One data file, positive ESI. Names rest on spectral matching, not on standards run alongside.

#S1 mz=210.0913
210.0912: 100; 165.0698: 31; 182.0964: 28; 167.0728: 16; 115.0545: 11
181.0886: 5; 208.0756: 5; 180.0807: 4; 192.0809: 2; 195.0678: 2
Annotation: The ion is C14H12NO+. Estimated probability 1.00. It comes off at 3.3 min.
Assigned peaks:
m/z 115.0545 C9H7+
m/z 165.0698 C13H9+
m/z 167.0728 C12H9N+•
m/z 180.0807 C13H10N+
m/z 181.0886 C13H11N+•
m/z 182.0964 C13H12N+
m/z 192.0809 C14H10N+
m/z 210.0912 precursor

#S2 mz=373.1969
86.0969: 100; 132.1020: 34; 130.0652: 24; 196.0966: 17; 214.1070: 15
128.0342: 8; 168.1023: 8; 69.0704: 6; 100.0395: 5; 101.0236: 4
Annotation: Likely formula C17H28N2O7 ([M+H]+, ion C17H29N2O7+). Estimated probability 0.98. It comes off at 3.4 min.
Assigned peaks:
m/z 69.0704 C5H9+
m/z 86.0969 C5H12N+
m/z 100.0395 C4H6NO2+
m/z 101.0236 C4H5O3+
m/z 128.0342 C5H6NO3+
m/z 130.0652 C9H8N+
m/z 132.1020 C6H14NO2+
m/z 168.1023 C9H14NO2+
m/z 196.0966 C10H14NO3+
m/z 214.1070 C10H16NO4+
Ranked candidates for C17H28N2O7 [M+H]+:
CCC(C)C(NC(=O)C(NC(=O)C(=O)CCC(=O)O)C(C)CC)C(=O)O (in silico), p=10%
not listed, p=90%

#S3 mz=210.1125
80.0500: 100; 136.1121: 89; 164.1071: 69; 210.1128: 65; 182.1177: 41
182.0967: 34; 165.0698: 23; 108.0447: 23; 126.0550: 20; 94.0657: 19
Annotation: Likely formula C11H15NO3 ([M+H]+, ion C11H16NO3+). Likely class: Carboxylic acids and derivatives. Estimated probability 0.96. It comes off at 3.4 min.
Assigned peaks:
m/z 80.0500 C5H6N+
m/z 94.0657 C6H8N+
m/z 108.0447 C6H6NO+
m/z 126.0550 C6H8NO2+
m/z 136.1121 C9H14N+
m/z 164.1071 C10H14NO+
m/z 182.1177 C10H16NO2+
m/z 210.1128 precursor
Ranked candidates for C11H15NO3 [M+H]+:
2-(2-formylpyrrol-1-yl)-4-methylpentanoic acid, CC(C)CC(C(=O)O)n1cccc1C=O, p=24%
2-(2-formylpyrrol-1-yl)-3-methylpentanoic acid, CCC(C)C(C(=O)O)n1cccc1C=O, p=15%
6-(5-formyl-1H-pyrrol-2-yl)hexanoic acid, O=Cc1ccc(CCCCCC(=O)O)[nH]1, p=5%
not listed, p=56%

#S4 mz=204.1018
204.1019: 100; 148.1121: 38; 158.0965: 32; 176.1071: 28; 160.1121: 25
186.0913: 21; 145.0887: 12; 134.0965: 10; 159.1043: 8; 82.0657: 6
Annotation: The ion is C12H14NO2+. Estimated probability 1.00. It comes off at 3.1 min.
Assigned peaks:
m/z 82.0657 C5H8N+
m/z 134.0965 C9H12N+
m/z 145.0887 C10H11N+•
m/z 148.1121 C10H14N+
m/z 158.0965 C11H12N+
m/z 159.1043 C11H13N+•
m/z 160.1121 C11H14N+
m/z 176.1071 C11H14NO+
m/z 186.0913 C12H12NO+
m/z 204.1019 precursor

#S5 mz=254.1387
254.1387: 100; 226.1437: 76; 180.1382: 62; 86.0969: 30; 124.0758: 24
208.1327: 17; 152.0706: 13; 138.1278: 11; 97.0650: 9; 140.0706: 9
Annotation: The ion is C13H20NO4+. Likely class: Carboxylic acids and derivatives. Estimated probability 0.99. It comes off at 3.4 min.
Assigned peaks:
m/z 86.0969 C5H12N+
m/z 97.0650 C6H9O+
m/z 124.0758 C7H10NO+
m/z 138.1278 C9H16N+
m/z 140.0706 C7H10NO2+
m/z 152.0706 C8H10NO2+
m/z 180.1382 C11H18NO+
m/z 226.1437 C12H20NO3+
m/z 254.1387 precursor

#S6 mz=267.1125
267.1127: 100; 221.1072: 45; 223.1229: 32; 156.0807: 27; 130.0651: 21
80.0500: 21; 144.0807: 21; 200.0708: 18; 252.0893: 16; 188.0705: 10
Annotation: The ion is C16H15N2O2+. Estimated probability 1.00. It comes off at 3.1 min.
Assigned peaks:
m/z 80.0500 C5H6N+
m/z 130.0651 C9H8N+
m/z 144.0807 C10H10N+
m/z 156.0807 C11H10N+
m/z 188.0705 C11H10NO2+
m/z 200.0708 C12H10NO2+
m/z 221.1072 C15H13N2+
m/z 223.1229 C15H15N2+
m/z 252.0893 C15H12N2O2+•
m/z 267.1127 precursor

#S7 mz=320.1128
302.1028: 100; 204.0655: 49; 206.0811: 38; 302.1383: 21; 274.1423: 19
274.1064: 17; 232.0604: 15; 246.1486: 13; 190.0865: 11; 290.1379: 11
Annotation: Likely formula C16H17NO6 ([M+H]+, ion C16H18NO6+). Estimated probability 0.95. It comes off at 3.4 min.
Assigned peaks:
m/z 190.0865 C11H12NO2+
m/z 204.0655 C11H10NO3+
m/z 206.0811 C11H12NO3+
m/z 232.0604 C12H10NO4+
m/z 302.1028 C16H16NO5+

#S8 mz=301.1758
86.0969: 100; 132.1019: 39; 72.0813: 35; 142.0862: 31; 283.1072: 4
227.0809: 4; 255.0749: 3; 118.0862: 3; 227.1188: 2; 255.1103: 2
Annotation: Likely formula C14H24N2O5 ([M+H]+, ion C14H25N2O5+). Likely class: Carboxylic acids and derivatives. Estimated probability 0.97. It comes off at 3.2 min.
Assigned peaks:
m/z 72.0813 C4H10N+
m/z 86.0969 C5H12N+
m/z 132.1019 C6H14NO2+
m/z 142.0862 C7H12NO2+
Ranked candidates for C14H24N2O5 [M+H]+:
CC(=O)C(=O)NC(C(=O)NC(CC(C)C)C(=O)O)C(C)C (in silico), p=8%
CC(C)CC(NC(=O)C(CC(C)C)NC(=O)C=O)C(=O)O, p=4%
not listed, p=88%

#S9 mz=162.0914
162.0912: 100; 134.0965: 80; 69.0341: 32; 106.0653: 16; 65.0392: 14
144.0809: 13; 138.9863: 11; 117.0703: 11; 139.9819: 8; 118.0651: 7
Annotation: The ion is C10H12NO+. Estimated probability 0.97. It comes off at 3.3 min.
Assigned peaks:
m/z 65.0392 C5H5+
m/z 69.0341 C4H5O+
m/z 106.0653 C7H8N+
m/z 117.0703 C9H9+
m/z 118.0651 C8H8N+
m/z 134.0965 C9H12N+
m/z 144.0809 C10H10N+
m/z 162.0912 precursor

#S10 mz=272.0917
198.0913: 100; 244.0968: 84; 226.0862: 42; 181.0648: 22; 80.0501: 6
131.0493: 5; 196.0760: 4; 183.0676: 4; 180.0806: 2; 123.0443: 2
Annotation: The ion is C15H14NO4+. Likely class: Carboxylic acids and derivatives. Estimated probability 0.99. It comes off at 3.3 min.
Assigned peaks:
m/z 80.0501 C5H6N+
m/z 131.0493 C9H7O+
m/z 181.0648 C13H9O+
m/z 196.0760 C13H10NO+
m/z 198.0913 C13H12NO+
m/z 226.0862 C14H12NO2+
m/z 244.0968 C14H14NO3+

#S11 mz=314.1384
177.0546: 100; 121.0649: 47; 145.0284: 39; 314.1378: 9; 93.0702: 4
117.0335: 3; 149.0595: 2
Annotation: [M+H]+ of feruloyltyramine (C18H19NO4); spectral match. c1(C=CC(=O)NCCc2ccc(O)cc2)ccc(O)c(OC)c1. Class: Phenols. It comes off at 3.3 min.
Assigned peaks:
m/z 93.0702 C7H9+
m/z 117.0335 C8H5O+
m/z 121.0649 C8H9O+ (*CCc1ccc(O)cc1)
m/z 145.0284 C9H5O2+
m/z 149.0595 C9H9O2+ (*C=Cc1ccc(O)c(OC)c1)
m/z 177.0546 C10H9O3+ feruloyl acylium
m/z 314.1378 precursor

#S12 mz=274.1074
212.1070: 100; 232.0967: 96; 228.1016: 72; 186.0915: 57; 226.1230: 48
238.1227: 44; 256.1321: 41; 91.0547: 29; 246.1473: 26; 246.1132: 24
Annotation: The ion is C15H16NO4+. Estimated probability 0.99. It comes off at 3.2 min.
Assigned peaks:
m/z 91.0547 C7H7+
m/z 186.0915 C12H12NO+
m/z 212.1070 C14H14NO+
m/z 228.1016 C14H14NO2+
m/z 232.0967 C13H14NO3+
m/z 246.1132 C14H16NO3+

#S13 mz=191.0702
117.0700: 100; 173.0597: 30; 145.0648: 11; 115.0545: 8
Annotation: The ion is C11H11O3+. Estimated probability 1.00. It comes off at 3.0 min.
Assigned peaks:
m/z 115.0545 C9H7+
m/z 117.0700 C9H9+
m/z 145.0648 C10H9O+
m/z 173.0597 C11H9O2+

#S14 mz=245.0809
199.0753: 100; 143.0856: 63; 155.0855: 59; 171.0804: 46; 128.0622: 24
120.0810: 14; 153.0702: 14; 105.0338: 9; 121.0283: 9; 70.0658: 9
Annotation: Level 4: C14H12O4 | [M+H]+. It comes off at 3.0 min.
Assigned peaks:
m/z 105.0338 C7H5O+
m/z 121.0283 C7H5O2+
m/z 128.0622 C10H8+•
m/z 143.0856 C11H11+
m/z 153.0702 C12H9+
m/z 155.0855 C12H11+
m/z 171.0804 C12H11O+
m/z 199.0753 C13H11O2+

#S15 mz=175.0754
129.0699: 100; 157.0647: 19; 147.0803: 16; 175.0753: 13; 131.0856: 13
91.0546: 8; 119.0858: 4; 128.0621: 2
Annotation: The ion is C11H11O2+. Estimated probability 1.00. It comes off at 3.4 min.
Assigned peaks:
m/z 91.0546 C7H7+
m/z 129.0699 C10H9+
m/z 131.0856 C10H11+
m/z 147.0803 C10H11O+
m/z 157.0647 C11H9O+
m/z 175.0753 precursor

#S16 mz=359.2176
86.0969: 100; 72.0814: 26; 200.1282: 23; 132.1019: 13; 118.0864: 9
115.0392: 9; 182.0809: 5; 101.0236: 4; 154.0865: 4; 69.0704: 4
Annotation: Likely formula C17H30N2O6 ([M+H]+, ion C17H31N2O6+). Likely class: Carboxylic acids and derivatives. Estimated probability 0.95. It comes off at 3.0 min.
Assigned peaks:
m/z 72.0814 C4H10N+
m/z 86.0969 C5H12N+
m/z 101.0236 C4H5O3+
m/z 115.0392 C5H7O3+
m/z 118.0864 C5H12NO2+
m/z 132.1019 C6H14NO2+
m/z 154.0865 C8H12NO2+
m/z 182.0809 C9H12NO3+
m/z 200.1282 C10H18NO3+
Ranked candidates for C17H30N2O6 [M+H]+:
CCC(C)C(NC(=O)C(NC(=O)CCCC(=O)O)C(C)CC)C(=O)O (in silico), p=12%
not listed, p=88%

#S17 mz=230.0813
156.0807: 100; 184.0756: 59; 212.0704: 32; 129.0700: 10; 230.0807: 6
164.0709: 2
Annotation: Formula C13H11NO3 ([M+H]+), rings plus double bonds: 9. No structure assigned. It comes off at 3.2 min.
Assigned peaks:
m/z 129.0700 C10H9+
m/z 156.0807 C11H10N+
m/z 184.0756 C12H10NO+
m/z 212.0704 C13H10NO2+
m/z 230.0807 precursor

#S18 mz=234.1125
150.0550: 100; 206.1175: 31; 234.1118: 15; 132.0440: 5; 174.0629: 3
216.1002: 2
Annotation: The ion is C13H16NO3+. Estimated probability 0.99. It comes off at 3.4 min.
Assigned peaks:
m/z 132.0440 C8H6NO+
m/z 150.0550 C8H8NO2+
m/z 206.1175 C12H16NO2+
m/z 234.1118 precursor

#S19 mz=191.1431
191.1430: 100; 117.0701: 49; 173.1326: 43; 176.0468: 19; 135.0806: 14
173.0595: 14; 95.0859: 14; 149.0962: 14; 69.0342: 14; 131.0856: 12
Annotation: The ion is C13H19O+. Estimated probability 1.00. It comes off at 3.3 min.
Assigned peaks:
m/z 69.0342 C4H5O+
m/z 95.0859 C7H11+
m/z 117.0701 C9H9+
m/z 131.0856 C10H11+
m/z 135.0806 C9H11O+
m/z 149.0962 C10H13O+
m/z 173.1326 C13H17+
m/z 191.1430 precursor

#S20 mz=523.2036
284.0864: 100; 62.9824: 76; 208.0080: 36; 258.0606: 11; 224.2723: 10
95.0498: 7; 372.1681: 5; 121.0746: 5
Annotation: No confident match or formula. It comes off at 3.1 min.

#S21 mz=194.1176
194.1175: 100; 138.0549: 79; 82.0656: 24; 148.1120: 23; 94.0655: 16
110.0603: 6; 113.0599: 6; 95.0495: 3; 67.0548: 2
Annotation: The ion is C11H16NO2+. May be an in-source fragment. Estimated probability 1.00. It comes off at 3.1 min.
Assigned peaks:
m/z 82.0656 C5H8N+
m/z 94.0655 C6H8N+
m/z 110.0603 C6H8NO+
m/z 113.0599 C6H9O2+
m/z 138.0549 C7H8NO2+
m/z 148.1120 C10H14N+
m/z 194.1175 precursor

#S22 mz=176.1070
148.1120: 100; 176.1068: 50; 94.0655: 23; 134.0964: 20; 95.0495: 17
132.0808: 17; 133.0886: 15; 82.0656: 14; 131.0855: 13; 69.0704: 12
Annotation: The ion is C11H14NO+. Estimated probability 0.99. It comes off at 3.1 min.
Assigned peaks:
m/z 69.0704 C5H9+
m/z 82.0656 C5H8N+
m/z 94.0655 C6H8N+
m/z 95.0495 C6H7O+
m/z 131.0855 C10H11+
m/z 132.0808 C9H10N+
m/z 134.0964 C9H12N+
m/z 148.1120 C10H14N+
m/z 176.1068 precursor

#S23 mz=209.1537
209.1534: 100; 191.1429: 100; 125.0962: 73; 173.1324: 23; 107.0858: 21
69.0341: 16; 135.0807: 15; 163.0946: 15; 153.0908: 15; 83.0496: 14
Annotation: The ion is C13H21O2+. Estimated probability 1.00. It comes off at 3.2 min.
Assigned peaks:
m/z 69.0341 C4H5O+
m/z 83.0496 C5H7O+
m/z 107.0858 C8H11+
m/z 125.0962 C8H13O+
m/z 135.0807 C9H11O+
m/z 153.0908 C9H13O2+
m/z 173.1324 C13H17+
m/z 191.1429 C13H19O+
m/z 209.1534 precursor
Ranked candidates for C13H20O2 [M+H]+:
CC(=O)C=CC12OC1(C)CCCC2(C)C, p=19%
Theaspirone, CC1=CC(=O)CC(C)(C)C12CCC(C)O2, p=3%
not listed, p=78%

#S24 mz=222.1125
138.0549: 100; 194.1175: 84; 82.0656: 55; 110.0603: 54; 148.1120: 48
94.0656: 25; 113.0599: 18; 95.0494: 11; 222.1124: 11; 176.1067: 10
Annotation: Likely formula C12H15NO3 ([M+H]+, ion C12H16NO3+). Estimated probability 0.80. It comes off at 3.0 min.
Assigned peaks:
m/z 82.0656 C5H8N+
m/z 94.0656 C6H8N+
m/z 95.0494 C6H7O+
m/z 110.0603 C6H8NO+
m/z 113.0599 C6H9O2+
m/z 138.0549 C7H8NO2+
m/z 148.1120 C10H14N+
m/z 176.1067 C11H14NO+
m/z 194.1175 C11H16NO2+
m/z 222.1124 precursor
Ranked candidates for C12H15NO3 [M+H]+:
CCC(C)C1C(=O)OCc2ccc(C=O)n21, p=30%
Cc1ccc(C=O)n1C1C(=O)OC(C)C1C (in silico), p=3%
not listed, p=67%

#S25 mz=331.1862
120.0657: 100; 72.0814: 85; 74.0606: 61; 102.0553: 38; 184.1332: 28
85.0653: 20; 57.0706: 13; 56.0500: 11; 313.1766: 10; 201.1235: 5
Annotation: Likely formula C15H26N2O6 ([M+H]+, ion C15H27N2O6+). Likely class: Carboxylic acids and derivatives. Estimated probability 0.99. It comes off at 3.4 min.
Assigned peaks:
m/z 56.0500 C3H6N+
m/z 57.0706 C4H9+
m/z 72.0814 C4H10N+
m/z 74.0606 C3H8NO+
m/z 85.0653 C5H9O+
m/z 102.0553 C4H8NO2+
m/z 120.0657 C4H10NO3+
m/z 184.1332 C10H18NO2+
m/z 201.1235 C9H17N2O3+
m/z 313.1766 C15H25N2O5+

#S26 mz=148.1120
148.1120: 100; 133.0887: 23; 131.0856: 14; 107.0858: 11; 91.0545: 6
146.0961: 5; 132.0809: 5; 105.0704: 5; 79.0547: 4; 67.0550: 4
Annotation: The ion is C10H14N+. Estimated probability 1.00. It comes off at 3.1 min.
Assigned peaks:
m/z 67.0550 C5H7+
m/z 79.0547 C6H7+
m/z 91.0545 C7H7+
m/z 105.0704 C8H9+
m/z 107.0858 C8H11+
m/z 131.0856 C10H11+
m/z 132.0809 C9H10N+
m/z 148.1120 precursor

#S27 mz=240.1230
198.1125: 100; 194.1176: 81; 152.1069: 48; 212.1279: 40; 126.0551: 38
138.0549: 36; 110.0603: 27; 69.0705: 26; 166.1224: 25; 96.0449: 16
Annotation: Likely formula C12H17NO4 ([M+H]+, ion C12H18NO4+). Likely class: Carboxylic acids and derivatives. Estimated probability 0.71. It comes off at 3.2 min.
Assigned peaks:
m/z 69.0705 C5H9+
m/z 96.0449 C5H6NO+
m/z 110.0603 C6H8NO+
m/z 126.0551 C6H8NO2+
m/z 138.0549 C7H8NO2+
m/z 152.1069 C9H14NO+
m/z 166.1224 C10H16NO+
m/z 194.1176 C11H16NO2+
m/z 198.1125 C10H16NO3+
m/z 212.1279 C11H18NO3+

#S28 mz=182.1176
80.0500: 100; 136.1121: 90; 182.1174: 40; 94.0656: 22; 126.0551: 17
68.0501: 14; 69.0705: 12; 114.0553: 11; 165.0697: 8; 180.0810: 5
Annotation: The ion is C10H16NO2+. Likely class: Carboxylic acids and derivatives. May be an in-source fragment. Estimated probability 1.00. It comes off at 3.4 min.
Assigned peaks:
m/z 68.0501 C4H6N+
m/z 69.0705 C5H9+
m/z 80.0500 C5H6N+
m/z 94.0656 C6H8N+
m/z 114.0553 C5H8NO2+
m/z 126.0551 C6H8NO2+
m/z 136.1121 C9H14N+
m/z 182.1174 precursor

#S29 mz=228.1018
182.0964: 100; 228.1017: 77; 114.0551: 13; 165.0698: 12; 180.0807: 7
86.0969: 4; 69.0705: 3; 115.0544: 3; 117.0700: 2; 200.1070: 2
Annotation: The ion is C14H14NO2+. Estimated probability 1.00. It comes off at 3.3 min.
Assigned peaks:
m/z 114.0551 C5H8NO2+
m/z 165.0698 C13H9+
m/z 180.0807 C13H10N+
m/z 182.0964 C13H12N+
m/z 228.1017 precursor

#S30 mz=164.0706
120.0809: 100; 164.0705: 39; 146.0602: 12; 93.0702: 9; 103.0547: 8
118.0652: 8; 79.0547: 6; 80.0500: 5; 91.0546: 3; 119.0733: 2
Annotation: Likely formula C9H9NO2 ([M+H]+, ion C9H10NO2+). Estimated probability 0.77. It comes off at 3.1 min.
Assigned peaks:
m/z 79.0547 C6H7+
m/z 80.0500 C5H6N+
m/z 93.0702 C7H9+
m/z 103.0547 C8H7+
m/z 118.0652 C8H8N+
m/z 120.0809 C8H10N+
m/z 146.0602 C9H8NO+
m/z 164.0705 precursor

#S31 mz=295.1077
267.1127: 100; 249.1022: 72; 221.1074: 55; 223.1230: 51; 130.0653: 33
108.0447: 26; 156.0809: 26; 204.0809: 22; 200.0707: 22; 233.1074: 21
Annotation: Likely formula C17H14N2O3 ([M+H]+, ion C17H15N2O3+). Estimated probability 0.97. It comes off at 3.1 min.
Assigned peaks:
m/z 108.0447 C6H6NO+
m/z 130.0653 C9H8N+
m/z 156.0809 C11H10N+
m/z 200.0707 C12H10NO2+
m/z 204.0809 C15H10N+
m/z 221.1074 C15H13N2+
m/z 223.1230 C15H15N2+
m/z 233.1074 C16H13N2+
m/z 249.1022 C16H13N2O+
m/z 267.1127 C16H15N2O2+
Ranked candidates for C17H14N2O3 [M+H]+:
O=Cc1ccc2n1C(Cc1c[nH]c3ccccc13)C(=O)OC2, p=10%
O=Cc1ccc2n1C(C(=O)O)Cc1c([nH]c3ccccc13)C2 (in silico), p=4%
not listed, p=86%

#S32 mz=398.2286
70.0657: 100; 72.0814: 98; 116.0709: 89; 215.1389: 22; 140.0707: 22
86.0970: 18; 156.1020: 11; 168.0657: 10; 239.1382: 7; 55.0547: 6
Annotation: Likely formula C19H31N3O6 ([M+H]+, ion C19H32N3O6+). Estimated probability 0.97. It comes off at 3.3 min.
Assigned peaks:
m/z 55.0547 C4H7+
m/z 70.0657 C4H8N+
m/z 72.0814 C4H10N+
m/z 86.0970 C5H12N+
m/z 116.0709 C5H10NO2+
m/z 140.0707 C7H10NO2+
m/z 156.1020 C8H14NO2+
m/z 168.0657 C8H10NO3+
m/z 215.1389 C10H19N2O3+

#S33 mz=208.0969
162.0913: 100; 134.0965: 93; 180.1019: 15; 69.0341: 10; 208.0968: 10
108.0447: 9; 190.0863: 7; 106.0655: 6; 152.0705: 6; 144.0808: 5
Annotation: The ion is C11H14NO3+. Estimated probability 0.99. It comes off at 3.3 min.
Assigned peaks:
m/z 69.0341 C4H5O+
m/z 106.0655 C7H8N+
m/z 108.0447 C6H6NO+
m/z 134.0965 C9H12N+
m/z 144.0808 C10H10N+
m/z 152.0705 C8H10NO2+
m/z 162.0913 C10H12NO+
m/z 180.1019 C10H14NO2+
m/z 190.0863 C11H12NO2+
m/z 208.0968 precursor

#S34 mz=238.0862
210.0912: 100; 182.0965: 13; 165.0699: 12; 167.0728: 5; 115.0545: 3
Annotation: The ion is C15H12NO2+. Estimated probability 1.00. It comes off at 3.3 min.
Assigned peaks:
m/z 165.0699 C13H9+
m/z 182.0965 C13H12N+
m/z 210.0912 C14H12NO+

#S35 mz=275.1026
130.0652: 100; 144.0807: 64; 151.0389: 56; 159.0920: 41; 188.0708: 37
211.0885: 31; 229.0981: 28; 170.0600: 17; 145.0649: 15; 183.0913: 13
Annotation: Likely formula C14H14N2O4 ([M+H]+, ion C14H15N2O4+). Likely class: Carboxylic acids and derivatives. Estimated probability 0.94. It comes off at 3.2 min.
Assigned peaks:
m/z 130.0652 C9H8N+
m/z 144.0807 C10H10N+
m/z 145.0649 C10H9O+
m/z 151.0389 C8H7O3+
m/z 159.0920 C10H11N2+
m/z 170.0600 C11H8NO+
m/z 183.0913 C12H11N2+
m/z 188.0708 C11H10NO2+
m/z 229.0981 C13H13N2O2+

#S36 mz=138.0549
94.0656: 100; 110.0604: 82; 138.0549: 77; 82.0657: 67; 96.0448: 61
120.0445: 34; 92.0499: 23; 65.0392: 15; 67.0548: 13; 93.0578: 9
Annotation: The ion is C7H8NO2+. Likely class: Pyridines and derivatives. Estimated probability 1.00. It comes off at 3.1 min.
Assigned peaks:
m/z 65.0392 C5H5+
m/z 67.0548 C5H7+
m/z 82.0657 C5H8N+
m/z 92.0499 C6H6N+
m/z 94.0656 C6H8N+
m/z 96.0448 C5H6NO+
m/z 110.0604 C6H8NO+
m/z 120.0445 C7H6NO+
m/z 138.0549 precursor

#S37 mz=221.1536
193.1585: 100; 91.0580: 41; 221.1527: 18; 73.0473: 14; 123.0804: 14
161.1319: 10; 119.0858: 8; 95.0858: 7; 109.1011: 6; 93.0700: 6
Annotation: The ion is C14H21O2+. Estimated probability 1.00. It comes off at 3.3 min.
Assigned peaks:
m/z 93.0700 C7H9+
m/z 95.0858 C7H11+
m/z 109.1011 C8H13+
m/z 119.0858 C9H11+
m/z 123.0804 C8H11O+
m/z 161.1319 C12H17+
m/z 193.1585 C13H21O+
m/z 221.1527 precursor

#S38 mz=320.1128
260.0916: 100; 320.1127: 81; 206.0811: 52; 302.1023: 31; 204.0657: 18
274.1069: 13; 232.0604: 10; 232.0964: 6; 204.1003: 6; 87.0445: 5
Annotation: Likely formula C16H17NO6 ([M+H]+, ion C16H18NO6+). Estimated probability 0.99. It comes off at 3.0 min.
Assigned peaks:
m/z 87.0445 C4H7O2+
m/z 204.0657 C11H10NO3+
m/z 206.0811 C11H12NO3+
m/z 232.0604 C12H10NO4+
m/z 232.0964 C13H14NO3+
m/z 260.0916 C14H14NO4+
m/z 302.1023 C16H16NO5+
m/z 320.1127 precursor

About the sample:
The study covers: Botrytis cinerea, Bacillus subtilis
Acquired on: Q Exactive HF
Study design: Time-course untargeted metabolomics of Botrytis cinerea monocultures and cocultures with wild-type or extracellular matrix mutant Bacillus subtilis at 6, 24 and 48 h. Cell fractions were extracted with methanol and supernatants with ethyl acetate. Botrytis was also treated with purified TasA or fengycin.
Run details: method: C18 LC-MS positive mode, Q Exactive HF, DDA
Project: Botrytis-Bacillus - Interaction
Repository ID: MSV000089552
